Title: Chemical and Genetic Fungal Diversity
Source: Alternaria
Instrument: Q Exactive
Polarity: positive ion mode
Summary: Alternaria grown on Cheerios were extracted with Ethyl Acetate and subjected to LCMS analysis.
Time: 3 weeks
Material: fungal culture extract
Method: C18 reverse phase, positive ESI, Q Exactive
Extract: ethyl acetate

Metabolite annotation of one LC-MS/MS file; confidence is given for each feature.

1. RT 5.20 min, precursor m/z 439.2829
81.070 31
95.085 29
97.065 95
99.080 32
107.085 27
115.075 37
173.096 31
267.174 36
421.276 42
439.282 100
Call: Ion formula C28H39O4+; adduct and structure open. Confidence 0.95.
Assigned peaks: 439.282 = precursor; 267.174 = C19H23O+; 173.096 = C12H13O+; 115.075 = C6H11O2+; 107.085 = C8H11+; 99.080 = C6H11O+; 97.065 = C6H9O+; 95.085 = C7H11+; 81.070 = C6H9+

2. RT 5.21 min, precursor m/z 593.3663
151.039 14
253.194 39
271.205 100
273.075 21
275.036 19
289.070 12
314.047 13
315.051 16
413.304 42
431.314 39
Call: C33H53O9+; most likely C33H52O9 as [M+H]+. No structure assigned. Confidence 0.95.
Assigned peaks: 431.314 = C27H43O4+; 413.304 = C27H41O3+; 289.070 = C15H13O6+; 273.075 = C15H13O5+; 271.205 = C19H27O+; 253.194 = C19H25+; 151.039 = C8H7O3+

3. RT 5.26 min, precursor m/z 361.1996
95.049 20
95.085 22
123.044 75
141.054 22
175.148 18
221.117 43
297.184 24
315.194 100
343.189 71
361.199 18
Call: Ion formula C21H29O5+; adduct and structure open. Confidence 1.00.
Assigned peaks: 361.199 = precursor; 343.189 = C21H27O4+ loss of H2O; 315.194 = C20H27O3+ loss of CH2O2; 297.184 = C20H25O2+ loss of CH2O2 + H2O; 221.117 = C13H17O3+; 175.148 = C13H19+; 141.054 = C7H9O3+; 123.044 = C7H7O2+; 95.085 = C7H11+; 95.049 = C6H7O+

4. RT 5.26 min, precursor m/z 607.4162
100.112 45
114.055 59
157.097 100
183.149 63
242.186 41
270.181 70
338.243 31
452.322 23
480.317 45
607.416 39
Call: C31H55N6O6+; most likely C31H54N6O6 as [M+H]+. No structure assigned. Confidence 0.99.
Assigned peaks: 607.416 = precursor; 480.317 = C24H42N5O5+; 452.322 = C23H42N5O4+; 338.243 = C18H32N3O3+; 270.181 = C13H24N3O3+; 242.186 = C12H24N3O2+; 183.149 = C10H19N2O+; 157.097 = C7H13N2O2+; 114.055 = C5H8NO2+; 100.112 = C6H14N+

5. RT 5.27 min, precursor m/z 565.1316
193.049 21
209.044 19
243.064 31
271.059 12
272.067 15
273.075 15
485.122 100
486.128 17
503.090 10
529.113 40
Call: C29H25O12+; most likely C29H24O12 as [M+H]+. No structure assigned. Confidence 0.95.
Assigned peaks: 529.113 = C29H21O10+ loss of 2 H2O; 485.122 = C28H21O8+ loss of CH4O4; 273.075 = C15H13O5+; 272.067 = C15H12O5+•; 271.059 = C15H11O5+; 243.064 = C14H11O4+; 209.044 = C10H9O5+; 193.049 = C10H9O4+
Candidates for C29H24O12 [M+H]+, with the chance of each: COc1cc(O)c(C(=O)O)c(-c2c(C)cc(O)c(O)c2-c2c(O)c(O)cc(C)c2-c2cc(O)cc(O)c2C(=O)O)c1 (in silico): 0.13; not listed: 0.87

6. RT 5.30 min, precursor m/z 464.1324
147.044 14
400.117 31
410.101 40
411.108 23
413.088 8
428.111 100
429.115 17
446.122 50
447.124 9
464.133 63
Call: Ion formula C25H22NO8+; adduct and structure open. Confidence 0.99.
Assigned peaks: 464.133 = precursor; 446.122 = C25H20NO7+ loss of H2O; 428.111 = C25H18NO6+ loss of 2 H2O; 411.108 = C22H19O8+ loss of C3H3N; 410.101 = C25H16NO5+ loss of 3 H2O; 400.117 = C24H18NO5+ loss of CH2O2 + H2O; 147.044 = C9H7O2+

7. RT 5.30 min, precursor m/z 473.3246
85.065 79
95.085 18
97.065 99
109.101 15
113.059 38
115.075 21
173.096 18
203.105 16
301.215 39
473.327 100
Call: Ion formula C29H45O5+; adduct and structure open. Confidence 0.99.
Assigned peaks: 473.327 = precursor; 301.215 = C20H29O2+; 203.105 = C13H15O2+; 173.096 = C12H13O+; 115.075 = C6H11O2+; 113.059 = C6H9O2+; 109.101 = C8H13+; 97.065 = C6H9O+; 95.085 = C7H11+; 85.065 = C5H9O+

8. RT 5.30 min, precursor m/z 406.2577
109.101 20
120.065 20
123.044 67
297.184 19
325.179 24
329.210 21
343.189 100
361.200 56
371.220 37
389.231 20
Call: Ion formula C23H36NO5+; adduct and structure open. Confidence 0.99.
Assigned peaks: 389.231 = C23H33O5+ loss of NH3; 371.220 = C23H31O4+ loss of H2O + NH3; 361.200 = C21H29O5+ loss of C2H7N; 343.189 = C21H27O4+ loss of C2H9NO; 329.210 = C21H29O3+ loss of C2H7NO2; 325.179 = C21H25O3+ loss of C2H11NO2; 297.184 = C20H25O2+; 123.044 = C7H7O2+; 109.101 = C8H13+

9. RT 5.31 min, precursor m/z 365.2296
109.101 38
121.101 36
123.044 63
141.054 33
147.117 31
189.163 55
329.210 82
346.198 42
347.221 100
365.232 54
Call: C21H33O5+; most likely C21H32O5 as [M+H]+. No structure assigned. Confidence 0.92.
Assigned peaks: 365.232 = precursor; 347.221 = C21H31O4+ loss of H2O; 329.210 = C21H29O3+ loss of 2 H2O; 189.163 = C14H21+; 147.117 = C11H15+; 141.054 = C7H9O3+; 123.044 = C7H7O2+; 121.101 = C9H13+; 109.101 = C8H13+

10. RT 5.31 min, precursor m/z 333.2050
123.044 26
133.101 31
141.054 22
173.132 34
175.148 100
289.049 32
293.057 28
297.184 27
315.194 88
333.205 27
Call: Ion formula C20H29O4+; adduct and structure open. Confidence 1.00.
Assigned peaks: 333.205 = precursor; 315.194 = C20H27O3+ loss of H2O; 297.184 = C20H25O2+ loss of 2 H2O; 175.148 = C13H19+; 173.132 = C13H17+; 141.054 = C7H9O3+; 133.101 = C10H13+; 123.044 = C7H7O2+

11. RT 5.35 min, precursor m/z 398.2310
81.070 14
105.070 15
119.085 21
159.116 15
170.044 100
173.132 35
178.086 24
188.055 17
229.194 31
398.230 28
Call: C24H32NO4+; most likely C24H31NO4 as [M+H]+. No structure assigned. Confidence 0.87.
Assigned peaks: 398.230 = precursor; 229.194 = C17H25+; 178.086 = C10H12NO2+; 173.132 = C13H17+; 170.044 = C7H8NO4+; 159.116 = C12H15+; 119.085 = C9H11+; 105.070 = C8H9+; 81.070 = C6H9+
Candidates for C24H31NO4 [M+H]+, with the chance of each: CC=CC=CC1C=CC2CC(C)CCC2C1(C)C(=O)c1c(O)[nH]c(C(C)=O)c1O: 0.08; Altercrasin E, CC=CC1C=C2C=CC3CC(C)CCC3C2(C)C(=O)C12C(=O)NC(C(C)O)C2=O: 0.05; not listed: 0.87

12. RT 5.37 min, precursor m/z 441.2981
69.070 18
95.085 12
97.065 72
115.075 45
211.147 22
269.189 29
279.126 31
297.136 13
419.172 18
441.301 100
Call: Ion formula C28H41O4+; adduct and structure open. Confidence 0.99.
Assigned peaks: 441.301 = precursor; 269.189 = C19H25O+; 211.147 = C16H19+; 115.075 = C6H11O2+; 97.065 = C6H9O+; 95.085 = C7H11+; 69.070 = C5H9+

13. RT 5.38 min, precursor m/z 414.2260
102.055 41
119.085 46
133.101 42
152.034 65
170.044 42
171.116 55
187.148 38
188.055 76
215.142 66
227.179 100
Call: Ion formula C24H32NO5+; adduct and structure open. Confidence 0.99.
Assigned peaks: 227.179 = C17H23+; 215.142 = C15H19O+; 188.055 = C7H10NO5+; 187.148 = C14H19+; 171.116 = C13H15+; 170.044 = C7H8NO4+; 152.034 = C7H6NO3+; 133.101 = C10H13+; 119.085 = C9H11+; 102.055 = C4H8NO2+

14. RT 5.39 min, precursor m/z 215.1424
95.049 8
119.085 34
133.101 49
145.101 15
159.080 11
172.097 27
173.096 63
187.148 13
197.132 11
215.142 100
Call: Ion formula C15H19O+; adduct and structure open. Confidence 1.00. May be an in-source fragment of 13.
Assigned peaks: 215.142 = precursor; 197.132 = C15H17+ loss of H2O; 187.148 = C14H19+ loss of CO; 173.096 = C12H13O+ loss of C3H6; 159.080 = C11H11O+ loss of C4H8; 145.101 = C11H13+ loss of C4H6O; 133.101 = C10H13+ loss of C5H6O; 119.085 = C9H11+ loss of C6H8O; 95.049 = C6H7O+

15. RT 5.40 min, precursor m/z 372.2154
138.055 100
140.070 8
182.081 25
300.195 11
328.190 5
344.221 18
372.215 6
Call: Ion formula C22H30NO4+; adduct and structure open. Confidence 0.95.
Assigned peaks: 372.215 = precursor; 344.221 = C21H30NO3+ loss of CO; 328.190 = C20H26NO3+ loss of C2H4O; 300.195 = C19H26NO2+ loss of C3H4O2; 182.081 = C9H12NO3+; 140.070 = C7H10NO2+; 138.055 = C7H8NO2+

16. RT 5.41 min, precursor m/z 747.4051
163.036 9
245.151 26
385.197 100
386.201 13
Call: Ion formula C42H60NaO10+; adduct and structure open. Confidence 0.97.
Assigned peaks: 385.197 = C21H30NaO5+; 245.151 = C14H22NaO2+; 163.036 = C7H8NaO3+

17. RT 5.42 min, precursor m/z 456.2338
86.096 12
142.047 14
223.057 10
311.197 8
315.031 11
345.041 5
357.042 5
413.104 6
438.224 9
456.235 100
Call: C24H35NNaO6+; most likely C24H35NO6 as [M+Na]+. No structure assigned. Confidence 0.95.
Assigned peaks: 456.235 = precursor; 438.224 = C24H33NNaO5+ loss of H2O; 311.197 = C19H28NaO2+; 223.057 = C9H12NaO5+; 142.047 = C4H9NNaO3+; 86.096 = C5H12N+

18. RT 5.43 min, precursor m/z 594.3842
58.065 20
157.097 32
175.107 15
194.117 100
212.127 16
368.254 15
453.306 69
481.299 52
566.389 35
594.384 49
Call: C30H52N5O7+; most likely C30H51N5O7 as [M+H]+. No structure assigned. Class: Peptidomimetics. Confidence 1.00.
Assigned peaks: 594.384 = precursor; 566.389 = C29H52N5O6+ loss of CO; 481.299 = C24H41N4O6+; 453.306 = C23H41N4O5+; 368.254 = C19H34N3O4+; 212.127 = C11H18NO3+; 194.117 = C11H16NO2+; 175.107 = C7H15N2O3+; 157.097 = C7H13N2O2+; 58.065 = C3H8N+
Candidates for C30H51N5O7 [M+H]+, with the chance of each: Destruxin B, CCC(C)C1N=C(O)C2CCCN2C(=O)C(CC(C)C)OC(=O)CCN=C(O)C(C)N(C)C(=O)C(C(C)C)N(C)C1=O: 0.11; Bursaphelocide-B, CCC(C)C1N=C(O)C2CCCN2C(=O)C(C(C)CC)OC(=O)CCN=C(O)C(C)N(C)C(=O)C(C(C)C)N(C)C1=O: 0.04; not listed: 0.85

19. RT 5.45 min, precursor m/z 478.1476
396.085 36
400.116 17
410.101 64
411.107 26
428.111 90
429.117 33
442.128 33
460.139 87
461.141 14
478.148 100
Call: Ion formula C26H24NO8+; adduct and structure open. Confidence 0.96.
Assigned peaks: 478.148 = precursor; 460.139 = C26H22NO7+ loss of H2O; 442.128 = C26H20NO6+ loss of 2 H2O; 428.111 = C25H18NO6+ loss of CH6O2; 410.101 = C25H16NO5+ loss of CH8O3; 400.116 = C24H18NO5+ loss of C2H6O3; 396.085 = C24H14NO5+ loss of C2H10O3

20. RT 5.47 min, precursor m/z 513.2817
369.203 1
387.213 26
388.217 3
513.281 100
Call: C28H42NaO7+; most likely C28H42O7 as [M+Na]+. No structure assigned. Confidence 0.96.
Assigned peaks: 513.281 = precursor; 387.213 = C21H32NaO5+; 369.203 = C21H30NaO4+

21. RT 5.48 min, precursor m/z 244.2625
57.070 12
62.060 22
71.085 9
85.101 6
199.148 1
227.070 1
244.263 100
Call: C15H34NO+; most likely C15H33NO as [M+H]+. No structure assigned. Confidence 0.99.
Assigned peaks: 244.263 = precursor; 85.101 = C6H13+; 71.085 = C5H11+; 62.060 = C2H8NO+; 57.070 = C4H9+
Candidates for C15H33NO [M+H]+, with the chance of each: 2-(tridecan-2-ylamino)ethanol, CCCCCCCCCCCC(C)NCCO: 0.16; not listed: 0.84

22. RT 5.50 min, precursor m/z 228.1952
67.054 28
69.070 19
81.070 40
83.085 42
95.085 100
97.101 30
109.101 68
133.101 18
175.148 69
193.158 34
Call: Ion formula C13H26NO2+; adduct and structure open. Class: Fatty Acyls. Confidence 1.00.
Assigned peaks: 193.158 = C13H21O+ loss of H2O + NH3; 175.148 = C13H19+ loss of 2 H2O + NH3; 133.101 = C10H13+ loss of C3H13NO2; 109.101 = C8H13+; 97.101 = C7H13+; 95.085 = C7H11+; 83.085 = C6H11+; 81.070 = C6H9+; 69.070 = C5H9+; 67.054 = C5H7+

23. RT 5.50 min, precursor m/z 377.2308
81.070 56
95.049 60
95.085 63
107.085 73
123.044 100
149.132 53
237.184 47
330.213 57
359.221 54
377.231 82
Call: Ion formula C22H33O5+; adduct and structure open. Confidence 1.00.
Assigned peaks: 377.231 = precursor; 359.221 = C22H31O4+ loss of H2O; 237.184 = C15H25O2+; 149.132 = C11H17+; 123.044 = C7H7O2+; 107.085 = C8H11+; 95.085 = C7H11+; 95.049 = C6H7O+; 81.070 = C6H9+

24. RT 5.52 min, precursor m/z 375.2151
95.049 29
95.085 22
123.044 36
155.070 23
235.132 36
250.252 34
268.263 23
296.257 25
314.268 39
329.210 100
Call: C22H31O5+; most likely C22H30O5 as [M+H]+. No structure assigned. Confidence 0.90.
Assigned peaks: 329.210 = C21H29O3+ loss of CH2O2; 235.132 = C14H19O3+; 155.070 = C8H11O3+; 123.044 = C7H7O2+; 95.085 = C7H11+; 95.049 = C6H7O+

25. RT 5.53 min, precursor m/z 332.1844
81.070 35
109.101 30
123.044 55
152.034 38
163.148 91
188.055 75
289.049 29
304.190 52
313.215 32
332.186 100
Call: Ion formula C19H26NO4+; adduct and structure open. Confidence 0.97.
Assigned peaks: 332.186 = precursor; 304.190 = C18H26NO3+ loss of CO; 163.148 = C12H19+; 152.034 = C7H6NO3+; 123.044 = C7H7O2+; 109.101 = C8H13+; 81.070 = C6H9+

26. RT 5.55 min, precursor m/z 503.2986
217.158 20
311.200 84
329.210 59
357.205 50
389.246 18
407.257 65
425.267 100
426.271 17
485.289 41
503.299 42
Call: Ion formula C29H43O7+; adduct and structure open. Confidence 0.99.
Assigned peaks: 503.299 = precursor; 485.289 = C29H41O6+ loss of H2O; 425.267 = C27H37O4+ loss of C2H6O3; 407.257 = C27H35O3+ loss of C2H8O4; 389.246 = C27H33O2+; 357.205 = C22H29O4+; 329.210 = C21H29O3+; 311.200 = C21H27O2+; 217.158 = C15H21O+

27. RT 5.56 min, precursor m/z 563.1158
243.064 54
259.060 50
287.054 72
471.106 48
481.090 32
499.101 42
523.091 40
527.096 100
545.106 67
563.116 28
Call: C29H23O12+; most likely C29H22O12 as [M+H]+. No structure assigned. Confidence 0.96.
Assigned peaks: 563.116 = precursor; 545.106 = C29H21O11+ loss of H2O; 527.096 = C29H19O10+ loss of 2 H2O; 499.101 = C28H19O9+ loss of CH2O2 + H2O; 481.090 = C28H17O8+ loss of CH6O4; 471.106 = C27H19O8+ loss of C2H4O4; 287.054 = C15H11O6+; 259.060 = C14H11O5+; 243.064 = C14H11O4+

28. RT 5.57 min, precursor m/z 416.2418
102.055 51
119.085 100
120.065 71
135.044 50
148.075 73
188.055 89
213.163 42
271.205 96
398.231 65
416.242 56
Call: C24H34NO5+; most likely C24H33NO5 as [M+H]+. No structure assigned. Confidence 0.89.
Assigned peaks: 416.242 = precursor; 398.231 = C24H32NO4+ loss of H2O; 271.205 = C19H27O+; 213.163 = C16H21+; 188.055 = C7H10NO5+; 148.075 = C9H10NO+; 135.044 = C8H7O2+; 120.065 = C4H10NO3+; 119.085 = C9H11+; 102.055 = C4H8NO2+

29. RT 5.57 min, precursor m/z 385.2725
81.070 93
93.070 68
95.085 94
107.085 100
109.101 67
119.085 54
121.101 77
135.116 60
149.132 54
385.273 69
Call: Ion formula C25H37O3+; adduct and structure open. Confidence 1.00.
Assigned peaks: 385.273 = precursor; 149.132 = C11H17+; 135.116 = C10H15+; 121.101 = C9H13+; 119.085 = C9H11+; 109.101 = C8H13+; 107.085 = C8H11+; 95.085 = C7H11+; 93.070 = C7H9+; 81.070 = C6H9+

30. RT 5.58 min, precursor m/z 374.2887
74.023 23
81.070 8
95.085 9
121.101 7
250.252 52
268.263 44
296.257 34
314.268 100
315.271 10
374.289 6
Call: C20H40NO5+; most likely C20H39NO5 as [M+H]+. No structure assigned. Confidence 0.96.
Assigned peaks: 374.289 = precursor; 314.268 = C18H36NO3+ loss of C2H4O2; 296.257 = C18H34NO2+ loss of C2H6O3; 268.263 = C17H34NO+; 250.252 = C17H32N+; 121.101 = C9H13+; 95.085 = C7H11+; 81.070 = C6H9+; 74.023 = C2H4NO2+
Candidates for C20H39NO5 [M+H]+, with the chance of each: CCCCCCCCCCCCCC(CC(O)C(N)C(=O)O)OC(C)=O (in silico): 0.12; not listed: 0.88

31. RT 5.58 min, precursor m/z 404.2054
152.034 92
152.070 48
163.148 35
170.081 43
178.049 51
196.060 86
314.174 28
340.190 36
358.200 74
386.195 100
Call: C22H30NO6+; most likely C22H29NO6 as [M+H]+. No structure assigned. Confidence 0.98.
Assigned peaks: 386.195 = C22H28NO5+ loss of H2O; 358.200 = C21H28NO4+ loss of CH2O2; 340.190 = C21H26NO3+ loss of CH2O2 + H2O; 314.174 = C19H24NO3+ loss of C3H6O3; 196.060 = C9H10NO4+; 178.049 = C9H8NO3+; 170.081 = C8H12NO3+; 163.148 = C12H19+; 152.070 = C8H10NO2+; 152.034 = C7H6NO3+

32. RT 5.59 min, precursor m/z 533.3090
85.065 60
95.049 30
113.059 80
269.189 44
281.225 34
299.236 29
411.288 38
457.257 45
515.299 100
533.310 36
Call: Ion formula C30H45O8+; adduct and structure open. Confidence 0.99.
Assigned peaks: 533.310 = precursor; 515.299 = C30H43O7+ loss of H2O; 457.257 = C27H37O6+ loss of C3H8O2; 411.288 = C27H39O3+; 299.236 = C21H31O+; 281.225 = C21H29+; 269.189 = C19H25O+; 113.059 = C6H9O2+; 95.049 = C6H7O+; 85.065 = C5H9O+

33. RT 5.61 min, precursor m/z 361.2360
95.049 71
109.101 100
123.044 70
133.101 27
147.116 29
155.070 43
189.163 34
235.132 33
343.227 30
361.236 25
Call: Ion formula C22H33O4+; adduct and structure open. Confidence 1.00.
Assigned peaks: 361.236 = precursor; 235.132 = C14H19O3+; 189.163 = C14H21+; 155.070 = C8H11O3+; 147.116 = C11H15+; 133.101 = C10H13+; 123.044 = C7H7O2+; 109.101 = C8H13+; 95.049 = C6H7O+

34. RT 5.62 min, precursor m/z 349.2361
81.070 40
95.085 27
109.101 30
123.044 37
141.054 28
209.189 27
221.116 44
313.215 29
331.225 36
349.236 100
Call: Ion formula C21H33O4+; adduct and structure open. Class: Prenol lipids. Confidence 1.00.
Assigned peaks: 349.236 = precursor; 331.225 = C21H31O3+ loss of H2O; 313.215 = C21H29O2+ loss of 2 H2O; 221.116 = C13H17O3+; 209.189 = C14H25O+; 141.054 = C7H9O3+; 123.044 = C7H7O2+; 109.101 = C8H13+; 95.085 = C7H11+; 81.070 = C6H9+

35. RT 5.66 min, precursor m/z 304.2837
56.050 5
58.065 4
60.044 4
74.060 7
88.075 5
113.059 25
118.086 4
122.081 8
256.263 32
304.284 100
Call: Ion formula C17H38NO3+; adduct and structure open. Confidence 0.99.
Assigned peaks: 304.284 = precursor; 256.263 = C16H34NO+ loss of CH4O2; 122.081 = C4H12NO3+; 118.086 = C5H12NO2+; 113.059 = C6H9O2+; 88.075 = C4H10NO+; 74.060 = C3H8NO+; 60.044 = C2H6NO+; 58.065 = C3H8N+; 56.050 = C3H6N+

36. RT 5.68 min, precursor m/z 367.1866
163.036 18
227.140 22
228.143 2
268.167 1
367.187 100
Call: C21H28NaO4+; most likely C21H28O4 as [M+Na]+. No structure assigned. Confidence 0.90.
Assigned peaks: 367.187 = precursor; 227.140 = C14H20NaO+; 163.036 = C7H8NaO3+
Candidates for C21H28O4 [M+Na]+, with the chance of each: CC1CC(=O)C2=C(O1)OC1(C)CCC3C(C)(C)C=CC(=O)C3(C)C1C2: 0.16; CC1CC2=C(CC3C(C)(CCC4C(C)(C)C=CC(=O)C43C)O2)C(=O)O1: 0.09; CC(C=O)=CCCC(C)C1=CCC2(C)OC3=C(CC12)C(=O)CCC3O: 0.05; not listed: 0.70

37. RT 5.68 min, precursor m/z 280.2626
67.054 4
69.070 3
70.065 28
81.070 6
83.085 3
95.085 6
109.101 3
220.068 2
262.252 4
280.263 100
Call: Ion formula C18H34NO+; adduct and structure open. Confidence 0.99.
Assigned peaks: 280.263 = precursor; 262.252 = C18H32N+ loss of H2O; 109.101 = C8H13+; 95.085 = C7H11+; 83.085 = C6H11+; 81.070 = C6H9+; 70.065 = C4H8N+; 69.070 = C5H9+; 67.054 = C5H7+

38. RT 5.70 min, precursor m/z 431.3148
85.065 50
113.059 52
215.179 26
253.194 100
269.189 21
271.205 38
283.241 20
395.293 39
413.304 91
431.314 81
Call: Best ion formula, uncertain: C27H43O4+. Confidence 0.81.
Assigned peaks: 431.314 = precursor; 413.304 = C27H41O3+ loss of H2O; 395.293 = C27H39O2+ loss of 2 H2O; 283.241 = C21H31+; 271.205 = C19H27O+; 269.189 = C19H25O+; 253.194 = C19H25+; 215.179 = C16H23+; 113.059 = C6H9O2+; 85.065 = C5H9O+
